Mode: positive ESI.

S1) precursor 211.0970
81.0344:62[C5H5O+] 85.0285:126[C4H5O2+] 93.0702:101[C7H9+] 95.0502:63 97.0283:100[C5H5O2+] 98.9754:115 110.0601:248 111.0442:165[C6H7O2+] 116.9859:85 121.0285:621[C7H5O2+ loss of C4H10O2] 121.0649:161[C8H9O+ loss of C3H6O3] 122.0332:65 123.0455:63 128.9875:66 138.0551:364 139.0391:423[C7H7O3+ loss of C4H8O] 149.0598:342[C9H9O2+ loss of C2H6O2] 151.0409:83 153.0564:66 156.0660:113 158.9989:63 166.0520:294 166.0640:77 166.0859:95 167.0361:68 167.0704:999[C9H11O3+ loss of C2H4O] 168.0749:105 168.9995:68 170.0256:60 170.9964:224 177.0097:61 181.0858:342[C10H13O3+ loss of CH2O] 189.0071:862 194.0448:137 195.0295:81 207.0177:388
Assignment: Ion formula C11H15O4+; adduct and structure open. Estimated probability 0.99. RT = 31 s

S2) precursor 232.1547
81.0337:36[C5H5O+] 84.0818:40[C5H10N+] 84.9599:39 85.0285:37[C4H5O2+] 86.0973:23[C5H12N+] 88.1131:33[C5H14N+] 97.0287:40[C5H5O2+] 98.0610:24[C5H8NO+] 98.9764:23 100.1121:54[C6H14N+] 102.0550:49[C4H8NO2+] 111.0442:146[C6H7O2+] 116.0707:43[C5H10NO2+] 121.0286:87[C7H5O2+] 127.0404:24 130.1245:18 134.0812:108[C5H12NO3+ loss of C6H10O] 142.0883:20 144.0675:20 146.9967:39 158.0835:46 165.0074:30 166.0524:17 168.0677:24 170.0259:21 170.1198:17 176.0919:236[C7H14NO4+ loss of C4H8] 177.0981:20 185.9637:26 186.1150:30 188.0370:26 200.0941:17 214.1439:181[C11H20NO3+ loss of H2O] 215.1479:30 219.0215:21 232.1544:999[C11H22NO4+ (precursor)]
Assignment: Ion formula C11H22NO4+; adduct and structure open. Estimated probability 0.95. RT = 32 s

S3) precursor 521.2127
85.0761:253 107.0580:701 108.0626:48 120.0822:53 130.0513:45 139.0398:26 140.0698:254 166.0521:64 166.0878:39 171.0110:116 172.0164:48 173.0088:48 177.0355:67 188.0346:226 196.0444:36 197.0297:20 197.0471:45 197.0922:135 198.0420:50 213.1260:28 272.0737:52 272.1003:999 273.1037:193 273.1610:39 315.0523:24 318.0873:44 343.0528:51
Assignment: No annotation. RT = 34 s

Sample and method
Source: Zea mays
MS platform: Q-Exactive
Preparation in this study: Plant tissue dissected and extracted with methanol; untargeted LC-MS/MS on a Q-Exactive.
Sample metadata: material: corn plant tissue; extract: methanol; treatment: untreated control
Title: Corn-Bacillus Interaction V
